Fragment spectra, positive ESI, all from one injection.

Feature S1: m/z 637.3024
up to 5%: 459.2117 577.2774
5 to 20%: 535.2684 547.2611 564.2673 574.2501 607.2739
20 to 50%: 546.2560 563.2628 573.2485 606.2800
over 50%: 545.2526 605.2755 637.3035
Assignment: C37H41N4O6+; most likely C37H40N4O6 as [M+H]+. No structure assigned. Retention time: 257 s.
Peaks: m/z 637.3035 precursor; m/z 605.2755 C36H37N4O5+ loss of CH4O; m/z 573.2485 C35H33N4O4+ loss of C2H8O2; m/z 545.2526 C31H35N3O6+•; m/z 535.2684 C30H37N3O6+•
Possible structures for C37H40N4O6 [M+H]+ (probability): C=Cc1c(C)c2cc3[nH]c(cc4nc(c(CC(=O)OC)c5nc(cc1[nH]2)C(C)=C5C(=O)OC)C(CCC(=O)OC)C4C)c(C)c3C=C, p=33%; C=Cc1cc2cc3[nH]c(cc4nc(cc5nc(cc1[nH]2)C(C)=C5CCC(=O)OC)C(CCC(=O)OC)=C4C)c(C)c3CCC(=O)OC, p=3%; none of these, p=64%

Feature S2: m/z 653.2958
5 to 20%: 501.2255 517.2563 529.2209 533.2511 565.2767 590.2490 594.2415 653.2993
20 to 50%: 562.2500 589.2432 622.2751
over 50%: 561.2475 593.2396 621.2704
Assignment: C37H41N4O7+; most likely C37H40N4O7 as [M+H]+. No structure assigned. Retention time: 235 s.
Peaks: m/z 653.2993 precursor; m/z 621.2704 C36H37N4O6+ loss of CH4O; m/z 593.2396 C34H33N4O6+ loss of C3H8O; m/z 589.2432 C35H33N4O5+ loss of C2H8O2; m/z 561.2475 C31H35N3O7+•; m/z 533.2511 C30H35N3O6+•; m/z 529.2209 C32H33O7+ loss of C5H8N4; m/z 517.2563 C30H35N3O5+•
Possible structures for C37H40N4O7 [M+H]+ (probability): C=Cc1c(C)c2cc3nc(c4c5nc(cc6[nH]c(cc1[nH]2)c(C)c6CC)C(C)=C5C(=O)OC4(OC)C(=O)OC)C(CCC(=O)OC)C3C, p=8%; C=Cc1c(C)c2cc3nc(c(C(=O)C(=O)OC)c4nc(cc5[nH]c(cc1[nH]2)c(C)c5CC)C(C)=C4C(=O)OC)C(CCC(=O)OC)C3C (in silico), p=3%; none of these, p=89%

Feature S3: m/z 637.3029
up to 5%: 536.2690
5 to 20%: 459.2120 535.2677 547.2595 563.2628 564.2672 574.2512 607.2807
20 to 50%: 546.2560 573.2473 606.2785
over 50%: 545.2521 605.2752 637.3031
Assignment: C37H41N4O6+; most likely C37H40N4O6 as [M+H]+. No structure assigned. Retention time: 255 s.
Peaks: m/z 637.3031 precursor; m/z 605.2752 C36H37N4O5+ loss of CH4O; m/z 545.2521 C31H35N3O6+•
Possible structures for C37H40N4O6 [M+H]+ (probability): C=Cc1c(C)c2cc3[nH]c(cc4nc(c(CC(=O)OC)c5nc(cc1[nH]2)C(C)=C5C(=O)OC)C(CCC(=O)OC)C4C)c(C)c3C=C, p=33%; C=Cc1cc2cc3[nH]c(cc4nc(cc5nc(cc1[nH]2)C(C)=C5CCC(=O)OC)C(CCC(=O)OC)=C4C)c(C)c3CCC(=O)OC, p=3%; none of these, p=64%

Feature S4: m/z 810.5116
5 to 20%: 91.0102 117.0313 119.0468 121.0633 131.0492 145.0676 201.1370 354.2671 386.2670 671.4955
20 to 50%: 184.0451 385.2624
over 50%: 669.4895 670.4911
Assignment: Level 3: PE 42:11 | C47H72NO8P | [M+H]+. Sum composition; the individual chains are not resolved. Retention time: 265 s.
Peaks: m/z 669.4895 C45H65O4+ loss of C2H8NO4P; m/z 385.2624 C24H35NO3+•; m/z 131.0492 C9H7O+

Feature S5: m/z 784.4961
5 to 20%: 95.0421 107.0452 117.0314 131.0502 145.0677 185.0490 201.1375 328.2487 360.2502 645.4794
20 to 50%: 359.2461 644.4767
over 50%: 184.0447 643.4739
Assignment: [M+H]+ of PE 40:10, C45H70NO8P (rule-based lipid annotation). Only the total of carbons and double bonds is known. Retention time: 257 s.
Peaks: m/z 643.4739 C43H63O4+ loss of C2H8NO4P; m/z 359.2461 C22H33NO3+•; m/z 328.2487 C18H34NO4+

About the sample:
Organism or sample type: Pseudo-nitzschia multistriata
Instrument: impact HD
Study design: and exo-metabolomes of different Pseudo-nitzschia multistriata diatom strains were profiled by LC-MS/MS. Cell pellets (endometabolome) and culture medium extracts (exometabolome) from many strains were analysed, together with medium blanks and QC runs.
Material: cells (endometabolome)
Project: Pseudo-nitzschia multistriata
